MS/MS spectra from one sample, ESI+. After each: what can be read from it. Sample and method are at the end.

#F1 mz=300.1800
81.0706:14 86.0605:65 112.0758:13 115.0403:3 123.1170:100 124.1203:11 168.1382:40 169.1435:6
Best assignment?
Composition C15H26NO5+; not identified further. Estimated probability 1.00. Eluted at 3.7 min.
Peak assignments: m/z 81.0706 C6H9+ | m/z 86.0605 C4H8NO+ | m/z 112.0758 C6H10NO+ (C9H16O4 lost) | m/z 123.1170 C9H15+ (C6H11NO5 lost) | m/z 168.1382 C10H18NO+ (C5H8O4 lost)

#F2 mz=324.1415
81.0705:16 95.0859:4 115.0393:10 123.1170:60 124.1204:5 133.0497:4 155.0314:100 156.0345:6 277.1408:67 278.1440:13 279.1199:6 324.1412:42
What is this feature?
Likely formula C14H23NO6 ([M+Na]+, ion C14H23NNaO6+). Likely class: Fatty Acyls. Estimated probability 0.97. Eluted at 5.0 min.
Peak assignments: m/z 81.0705 C6H9+ | m/z 115.0393 C5H7O3+ | m/z 123.1170 C9H15+ | m/z 155.0314 C5H8NaO4+ (C9H15NO2 lost) | m/z 279.1199 C13H20NaO5+ (CH3NO lost) | m/z 324.1412 C14H23NNaO6+ (precursor)

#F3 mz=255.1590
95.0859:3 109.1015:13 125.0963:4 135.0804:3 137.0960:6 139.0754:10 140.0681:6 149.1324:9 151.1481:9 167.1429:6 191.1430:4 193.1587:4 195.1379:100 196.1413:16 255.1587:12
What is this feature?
Composition C14H23O4+; not identified further. Estimated probability 0.99. Eluted at 4.3 min.
Peak assignments: m/z 109.1015 C8H13+ (C6H10O4 lost) | m/z 125.0963 C8H13O+ (C6H10O3 lost) | m/z 137.0960 C9H13O+ (C5H10O3 lost) | m/z 139.0754 C8H11O2+ (C6H12O2 lost) | m/z 149.1324 C11H17+ (C3H6O4 lost) | m/z 151.1481 C11H19+ (C3H4O4 lost) | m/z 167.1429 C11H19O+ (C3H4O3 lost) | m/z 193.1587 C13H21O+ (CH2O3 lost) | m/z 195.1379 C12H19O2+ (C2H4O2 lost) | m/z 255.1587 C14H23O4+ (precursor)

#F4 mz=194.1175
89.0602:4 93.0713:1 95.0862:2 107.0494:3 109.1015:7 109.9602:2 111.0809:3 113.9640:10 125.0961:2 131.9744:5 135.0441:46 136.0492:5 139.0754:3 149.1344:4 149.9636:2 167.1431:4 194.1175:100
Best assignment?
Composition C11H16NO2+; not identified further. Estimated probability 0.96. Eluted at 4.7 min.
Peak assignments: m/z 95.0862 C7H11+ (C4H5NO2 lost) | m/z 107.0494 C7H7O+ (C4H9NO lost) | m/z 109.1015 C8H13+ (C3H3NO2 lost) | m/z 111.0809 C7H11O+ (C4H5NO lost) | m/z 125.0961 C8H13O+ (C3H3NO lost) | m/z 135.0441 C8H7O2+ (C3H9N lost) | m/z 139.0754 C8H11O2+ (C3H5N lost) | m/z 194.1175 C11H16NO2+ (precursor)
Structure candidates for C11H16NO2 [M]+, most likely first: (4-carboxyphenyl)methyl-trimethylazanium, C[N+](C)(C)Cc1ccc(C(=O)O)cc1 0.12 | something else 0.88

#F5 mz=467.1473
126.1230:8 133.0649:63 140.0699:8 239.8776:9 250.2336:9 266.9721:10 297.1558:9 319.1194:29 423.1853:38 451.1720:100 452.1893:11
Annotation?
Unknown. Eluted at 4.2 min.

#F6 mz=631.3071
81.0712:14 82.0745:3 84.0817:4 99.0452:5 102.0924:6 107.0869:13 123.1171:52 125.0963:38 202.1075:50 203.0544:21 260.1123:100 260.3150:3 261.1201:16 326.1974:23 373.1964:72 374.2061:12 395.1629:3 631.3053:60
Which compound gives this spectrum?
Not annotated. Eluted at 3.3 min.

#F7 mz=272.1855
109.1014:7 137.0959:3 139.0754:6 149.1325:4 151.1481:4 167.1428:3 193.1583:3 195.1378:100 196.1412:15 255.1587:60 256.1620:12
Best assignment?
Composition C14H26NO4+; not identified further. Estimated probability 1.00. Eluted at 4.2 min.
Peak assignments: m/z 109.1014 C8H13+ (C6H13NO4 lost) | m/z 139.0754 C8H11O2+ (C6H15NO2 lost) | m/z 151.1481 C11H19+ (C3H7NO4 lost) | m/z 195.1378 C12H19O2+ (C2H7NO2 lost) | m/z 255.1587 C14H23O4+ (NH3 lost)

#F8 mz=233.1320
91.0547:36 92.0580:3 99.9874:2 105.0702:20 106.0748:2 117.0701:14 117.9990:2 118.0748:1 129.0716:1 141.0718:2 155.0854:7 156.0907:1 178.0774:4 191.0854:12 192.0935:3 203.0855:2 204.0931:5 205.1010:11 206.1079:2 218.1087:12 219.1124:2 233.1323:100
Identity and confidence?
Composition C18H17+; not identified further. Estimated probability 1.00. Eluted at 3.8 min.
Peak assignments: m/z 91.0547 C7H7+ (C11H10 lost) | m/z 105.0702 C8H9+ (C10H8 lost) | m/z 117.0701 C9H9+ (C9H8 lost) | m/z 155.0854 C12H11+ (C6H6 lost) | m/z 178.0774 C14H10+• | m/z 191.0854 C15H11+ (C3H6 lost) | m/z 203.0855 C16H11+ (C2H6 lost) | m/z 204.0931 C16H12+• | m/z 205.1010 C16H13+ (C2H4 lost) | m/z 218.1087 C17H14+• | m/z 233.1323 C18H17+ (precursor)
Structure candidates, most likely first: C=CC=C1c2ccccc2CCc2ccccc21 as [M+H]+ 0.11 | OCCC=C1c2ccccc2CCc2ccccc21 as [M+H-H2O]+ 0.03 | something else 0.86

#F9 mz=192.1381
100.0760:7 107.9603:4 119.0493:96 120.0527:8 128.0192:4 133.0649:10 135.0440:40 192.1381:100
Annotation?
Composition C12H18NO+; not identified further. Likely class: Benzene and substituted derivatives. Estimated probability 1.00. Eluted at 3.9 min.
Peak assignments: m/z 100.0760 C5H10NO+ (C7H8 lost) | m/z 119.0493 C8H7O+ (C4H11N lost) | m/z 133.0649 C9H9O+ (C3H9N lost) | m/z 192.1381 C12H18NO+ (precursor)

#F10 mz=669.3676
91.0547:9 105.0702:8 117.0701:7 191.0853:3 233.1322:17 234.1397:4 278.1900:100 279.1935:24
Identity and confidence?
Composition C42H50N2NaO4+; not identified further. Estimated probability 0.91. Eluted at 3.8 min.
Peak assignments: m/z 91.0547 C7H7+ | m/z 105.0702 C8H9+ | m/z 117.0701 C9H9+ | m/z 233.1322 C18H17+ | m/z 278.1900 C20H24N+
Structure candidates for C21H25NO2 [2M+Na]+, most likely first: CN(C)CCCC1(OC=O)c2ccccc2CCc2ccccc21 (in silico) 0.15 | something else 0.85

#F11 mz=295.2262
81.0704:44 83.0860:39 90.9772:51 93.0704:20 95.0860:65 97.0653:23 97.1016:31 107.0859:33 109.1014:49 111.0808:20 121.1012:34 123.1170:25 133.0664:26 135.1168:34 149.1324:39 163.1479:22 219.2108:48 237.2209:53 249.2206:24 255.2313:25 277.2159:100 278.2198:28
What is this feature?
Composition C18H31O3+; not identified further. Estimated probability 0.99. Eluted at 5.2 min.
Peak assignments: m/z 81.0704 C6H9+ | m/z 83.0860 C6H11+ | m/z 93.0704 C7H9+ | m/z 95.0860 C7H11+ | m/z 97.0653 C6H9O+ (C12H22O2 lost) | m/z 97.1016 C7H13+ (C11H18O3 lost) | m/z 107.0859 C8H11+ (C10H20O3 lost) | m/z 109.1014 C8H13+ (C10H18O3 lost) | m/z 111.0808 C7H11O+ (C11H20O2 lost) | m/z 121.1012 C9H13+ (C9H18O3 lost) | m/z 123.1170 C9H15+ (C9H16O3 lost) | m/z 135.1168 C10H15+ (C8H16O3 lost) | m/z 149.1324 C11H17+ (C7H14O3 lost) | m/z 163.1479 C12H19+ (C6H12O3 lost) | m/z 219.2108 C16H27+ (C2H4O3 lost) | m/z 237.2209 C16H29O+ (C2H2O2 lost) | m/z 277.2159 C18H29O2+ (H2O lost)

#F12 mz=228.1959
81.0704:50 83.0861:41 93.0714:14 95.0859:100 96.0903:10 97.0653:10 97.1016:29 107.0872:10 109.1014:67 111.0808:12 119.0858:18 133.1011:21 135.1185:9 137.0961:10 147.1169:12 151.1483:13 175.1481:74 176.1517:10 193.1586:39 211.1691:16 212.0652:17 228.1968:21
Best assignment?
Composition C13H26NO2+; not identified further. Likely class: Fatty Acyls. Estimated probability 1.00. Eluted at 4.1 min.
Peak assignments: m/z 81.0704 C6H9+ (C7H17NO2 lost) | m/z 83.0861 C6H11+ (C7H15NO2 lost) | m/z 95.0859 C7H11+ (C6H15NO2 lost) | m/z 97.0653 C6H9O+ (C7H17NO lost) | m/z 97.1016 C7H13+ (C6H13NO2 lost) | m/z 109.1014 C8H13+ (C5H13NO2 lost) | m/z 111.0808 C7H11O+ (C6H15NO lost) | m/z 119.0858 C9H11+ (C4H15NO2 lost) | m/z 133.1011 C10H13+ (C3H13NO2 lost) | m/z 147.1169 C11H15+ (C2H11NO2 lost) | m/z 151.1483 C11H19+ (C2H7NO2 lost) | m/z 175.1481 C13H19+ (2 H2O + NH3 lost) | m/z 193.1586 C13H21O+ (H2O + NH3 lost) | m/z 211.1691 C13H23O2+ (NH3 lost) | m/z 228.1968 C13H26NO2+ (precursor)

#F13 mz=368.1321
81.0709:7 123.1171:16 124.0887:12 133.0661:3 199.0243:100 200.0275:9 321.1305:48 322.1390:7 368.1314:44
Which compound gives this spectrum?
No confident match or formula. Eluted at 4.4 min.

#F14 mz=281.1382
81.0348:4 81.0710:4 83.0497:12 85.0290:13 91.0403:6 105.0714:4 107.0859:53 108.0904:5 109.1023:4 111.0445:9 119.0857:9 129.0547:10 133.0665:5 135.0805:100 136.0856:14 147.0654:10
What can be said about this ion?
Composition C15H21O5+; not identified further. Estimated probability 0.99. Eluted at 4.9 min.
Peak assignments: m/z 83.0497 C5H7O+ (C10H14O4 lost) | m/z 85.0290 C4H5O2+ (C11H16O3 lost) | m/z 107.0859 C8H11+ (C7H10O5 lost) | m/z 111.0445 C6H7O2+ (C9H14O3 lost) | m/z 119.0857 C9H11+ (C6H10O5 lost) | m/z 129.0547 C6H9O3+ (C9H12O2 lost) | m/z 135.0805 C9H11O+ (C6H10O4 lost) | m/z 147.0654 C6H11O4+ (C9H10O lost)
Structure candidates for C15H22O6 [M+H-H2O]+, most likely first: Cc1ccc(C2OC(CO)C(O)C(C(O)CO)O2)cc1C 0.09 | Cc1ccc(C2OCC(O)C(C(O)C(O)CO)O2)c(C)c1 0.05 | something else 0.86

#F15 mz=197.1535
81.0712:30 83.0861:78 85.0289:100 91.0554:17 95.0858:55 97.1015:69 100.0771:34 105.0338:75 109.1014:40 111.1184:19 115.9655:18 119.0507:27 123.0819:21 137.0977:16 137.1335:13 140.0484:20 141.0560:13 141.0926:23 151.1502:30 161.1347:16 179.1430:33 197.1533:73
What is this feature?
Composition C12H21O2+; not identified further. Estimated probability 0.98. Eluted at 5.1 min.
Peak assignments: m/z 83.0861 C6H11+ (C6H10O2 lost) | m/z 85.0289 C4H5O2+ (C8H16 lost) | m/z 91.0554 C7H7+ (C5H14O2 lost) | m/z 95.0858 C7H11+ (C5H10O2 lost) | m/z 97.1015 C7H13+ (C5H8O2 lost) | m/z 109.1014 C8H13+ (C4H8O2 lost) | m/z 137.1335 C10H17+ (C2H4O2 lost) | m/z 179.1430 C12H19O+ (H2O lost) | m/z 197.1533 C12H21O2+ (precursor)

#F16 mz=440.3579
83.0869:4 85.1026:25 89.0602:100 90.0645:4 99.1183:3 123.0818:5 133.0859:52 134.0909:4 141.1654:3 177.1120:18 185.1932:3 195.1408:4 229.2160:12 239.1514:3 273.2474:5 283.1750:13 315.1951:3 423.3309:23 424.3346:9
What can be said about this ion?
Likely formula C22H46O7 ([M+NH4]+, ion C22H50NO7+). Likely class: Organooxygen compounds. Estimated probability 1.00. Eluted at 5.3 min.
Peak assignments: m/z 89.0602 C4H9O2+ | m/z 133.0859 C6H13O3+ | m/z 177.1120 C8H17O4+ | m/z 229.2160 C14H29O2+ | m/z 283.1750 C12H27O7+ (C10H23N lost) | m/z 423.3309 C22H47O7+ (NH3 lost)
Structure candidates for C22H46O7 [M+NH4]+, most likely first: CCCCCCCCCCOCCOCCOCCOCCOCCOCCO 0.45 | CC(C)CCCCCCCOCCOCCOCCOCCOCCOCCO 0.06 | something else 0.49

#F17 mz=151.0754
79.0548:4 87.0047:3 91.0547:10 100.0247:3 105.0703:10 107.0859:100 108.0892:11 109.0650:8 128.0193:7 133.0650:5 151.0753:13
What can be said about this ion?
Likely formula C9H10O2 ([M+H]+, ion C9H11O2+). Likely class: Benzene and substituted derivatives. Estimated probability 0.97. Eluted at 3.7 min.
Peak assignments: m/z 91.0547 C7H7+ (C2H4O2 lost) | m/z 105.0703 C8H9+ (CH2O2 lost) | m/z 107.0859 C8H11+ (CO2 lost) | m/z 109.0650 C7H9O+ (C2H2O lost) | m/z 133.0650 C9H9O+ (H2O lost) | m/z 151.0753 C9H11O2+ (precursor)
Structure candidates for C9H10O2 [M+H]+, most likely first: 3,4-Dimethylbenzoic acid, Cc1ccc(C(=O)O)cc1C 0.23 | Hydrocinnamic acid, O=C(O)CCc1ccccc1 0.09 | 3,5-dimethylbenzoic acid, Cc1cc(C)cc(C(=O)O)c1 0.08 | 2,3-dimethylbenzoic acid, Cc1cccc(C(=O)O)c1C 0.07 | 2,4-dimethylbenzoic acid, Cc1ccc(C(=O)O)c(C)c1 0.05 | something else 0.48

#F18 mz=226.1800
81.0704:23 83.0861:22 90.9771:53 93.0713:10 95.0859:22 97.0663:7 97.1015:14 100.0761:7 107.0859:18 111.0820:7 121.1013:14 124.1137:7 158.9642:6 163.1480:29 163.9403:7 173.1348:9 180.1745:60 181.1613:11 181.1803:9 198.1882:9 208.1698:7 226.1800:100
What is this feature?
Composition C13H24NO2+; not identified further. Estimated probability 1.00. Eluted at 3.7 min.
Peak assignments: m/z 81.0704 C6H9+ (C7H15NO2 lost) | m/z 83.0861 C6H11+ (C7H13NO2 lost) | m/z 95.0859 C7H11+ (C6H13NO2 lost) | m/z 97.1015 C7H13+ (C6H11NO2 lost) | m/z 100.0761 C5H10NO+ (C8H14O lost) | m/z 107.0859 C8H11+ (C5H13NO2 lost) | m/z 121.1013 C9H13+ (C4H11NO2 lost) | m/z 163.1480 C12H19+ (CH5NO2 lost) | m/z 180.1745 C12H22N+ (CH2O2 lost) | m/z 208.1698 C13H22NO+ (H2O lost) | m/z 226.1800 C13H24NO2+ (precursor)
Structure candidates, most likely first: 13-amino-13-oxotridecanoic acid, NC(=O)CCCCCCCCCCCC(=O)O as [M+H-H2O]+ (in silico) 0.09 | azacyclotetradecane-2,14-dione, O=C1CCCCCCCCCCCC(=O)N1 as [M+H]+ 0.03 | 12-(methylamino)-12-oxododecanoic acid, CNC(=O)CCCCCCCCCCC(=O)O as [M+H-H2O]+ 0.03 | something else 0.85

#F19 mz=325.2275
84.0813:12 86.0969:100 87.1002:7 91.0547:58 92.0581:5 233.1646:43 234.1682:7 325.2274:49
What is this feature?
Composition C21H29N2O+; not identified further. Likely class: Carboxylic acids and derivatives. Estimated probability 1.00. Eluted at 3.5 min.
Peak assignments: m/z 84.0813 C5H10N+ | m/z 86.0969 C5H12N+ | m/z 91.0547 C7H7+ | m/z 233.1646 C14H21N2O+ (C7H8 lost) | m/z 325.2274 C21H29N2O+ (precursor)

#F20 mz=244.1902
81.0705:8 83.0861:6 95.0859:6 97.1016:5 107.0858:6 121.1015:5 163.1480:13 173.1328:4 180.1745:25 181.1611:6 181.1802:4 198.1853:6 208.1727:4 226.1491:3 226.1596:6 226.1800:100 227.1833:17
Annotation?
Likely formula C13H25NO3 ([M+H]+, ion C13H26NO3+). Likely class: Fatty Acyls. Estimated probability 0.97. Eluted at 3.8 min.
Peak assignments: m/z 81.0705 C6H9+ (C7H17NO3 lost) | m/z 83.0861 C6H11+ (C7H15NO3 lost) | m/z 95.0859 C7H11+ (C6H15NO3 lost) | m/z 97.1016 C7H13+ (C6H13NO3 lost) | m/z 107.0858 C8H11+ (C5H15NO3 lost) | m/z 121.1015 C9H13+ (C4H13NO3 lost) | m/z 163.1480 C12H19+ (CH7NO3 lost) | m/z 180.1745 C12H22N+ (CH2O2 + H2O lost) | m/z 198.1853 C12H24NO+ (CH2O2 lost) | m/z 226.1800 C13H24NO2+ (H2O lost)
Structure candidates for C13H25NO3 [M+H]+, most likely first: 13-amino-13-oxotridecanoic acid, NC(=O)CCCCCCCCCCCC(=O)O (in silico) 0.21 | something else 0.79

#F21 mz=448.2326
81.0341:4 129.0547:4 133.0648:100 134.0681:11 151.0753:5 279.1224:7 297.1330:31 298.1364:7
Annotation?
Likely formula C24H30O7 ([M+NH4]+, ion C24H34NO7+). Likely class: Benzene and substituted derivatives. Estimated probability 0.91. Eluted at 4.6 min.
Peak assignments: m/z 81.0341 C5H5O+ | m/z 133.0648 C9H9O+ | m/z 151.0753 C9H11O2+ | m/z 279.1224 C15H19O5+ (C9H15NO2 lost) | m/z 297.1330 C15H21O6+ (C9H13NO lost)

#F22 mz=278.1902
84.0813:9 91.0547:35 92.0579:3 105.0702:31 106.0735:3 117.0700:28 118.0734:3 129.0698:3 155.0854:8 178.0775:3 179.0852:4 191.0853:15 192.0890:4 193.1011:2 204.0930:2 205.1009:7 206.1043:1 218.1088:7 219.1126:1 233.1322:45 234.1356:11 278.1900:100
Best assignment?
[M+H]+ of Amitriptyline (C20H23N); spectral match. CN(C)CCC=C1c2ccccc2CCc2ccccc21. Belongs to Benzenoids > Dibenzocycloheptenes. Eluted at 3.8 min.
Peak assignments: m/z 84.0813 C5H10N+ (C15H14 lost) | m/z 91.0547 C7H7+ benzyl/tropylium | m/z 105.0702 C8H9+ (C12H15N lost) | m/z 117.0700 C9H9+ (C11H15N lost) | m/z 129.0698 C10H9+ (C10H15N lost) | m/z 155.0854 C12H11+ (C8H13N lost) | m/z 179.0852 C14H11+ (C6H13N lost) | m/z 191.0853 C15H11+ (C5H13N lost) | m/z 193.1011 C15H13+ (C5H11N lost) | m/z 205.1009 C16H13+ (piece *C=C1c2ccccc2CCc2ccccc21) | m/z 218.1088 C17H14+• | m/z 233.1322 C18H17+ (C2H7N lost) | m/z 278.1900 C20H24N+ (precursor)

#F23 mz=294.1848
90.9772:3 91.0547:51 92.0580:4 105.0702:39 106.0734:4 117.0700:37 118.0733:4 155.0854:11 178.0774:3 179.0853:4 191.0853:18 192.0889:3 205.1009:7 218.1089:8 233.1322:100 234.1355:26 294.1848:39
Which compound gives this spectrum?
Composition C20H24NO+; not identified further. Likely class: Dibenzocycloheptenes. Estimated probability 1.00. Eluted at 3.9 min.
Peak assignments: m/z 91.0547 C7H7+ | m/z 105.0702 C8H9+ (C12H15NO lost) | m/z 117.0700 C9H9+ (C11H15NO lost) | m/z 155.0854 C12H11+ (C8H13NO lost) | m/z 191.0853 C15H11+ (C5H13NO lost) | m/z 205.1009 C16H13+ (C4H11NO lost) | m/z 233.1322 C18H17+ (C2H7NO lost) | m/z 294.1848 C20H24NO+ (precursor)

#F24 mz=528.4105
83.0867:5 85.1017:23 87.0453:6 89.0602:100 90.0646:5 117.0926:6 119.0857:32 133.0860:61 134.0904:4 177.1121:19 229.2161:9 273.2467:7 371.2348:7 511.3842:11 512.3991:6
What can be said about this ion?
Likely formula C26H54O9 ([M+NH4]+, ion C26H58NO9+). Likely class: Organooxygen compounds. Estimated probability 0.97. Eluted at 5.2 min.
Peak assignments: m/z 83.0867 C6H11+ | m/z 85.1017 C6H13+ | m/z 89.0602 C4H9O2+ | m/z 119.0857 C9H11+ | m/z 133.0860 C6H13O3+ | m/z 177.1121 C8H17O4+ | m/z 229.2161 C14H29O2+ | m/z 511.3842 C26H55O9+ (NH3 lost)
Structure candidates for C26H54O9 [M+NH4]+, most likely first: CCCCCCCCCCOCCOCCOCCOCCOCCOCCOCCOCCO 0.46 | CC(C)CCCCCCCOCCOCCOCCOCCOCCOCCOCCOCCO 0.05 | something else 0.49

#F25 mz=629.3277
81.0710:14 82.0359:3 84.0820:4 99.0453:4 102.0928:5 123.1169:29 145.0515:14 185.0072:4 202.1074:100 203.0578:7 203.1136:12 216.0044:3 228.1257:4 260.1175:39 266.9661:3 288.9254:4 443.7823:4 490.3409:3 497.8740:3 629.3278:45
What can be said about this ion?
No annotation. Eluted at 4.2 min.

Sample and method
Source: Homo sapiens
Instrument: Q Exactive
Preparation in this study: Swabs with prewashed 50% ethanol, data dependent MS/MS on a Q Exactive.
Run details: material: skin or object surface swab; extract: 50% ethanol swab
Dataset: MS Group 4 Person 4.1 through 4.4
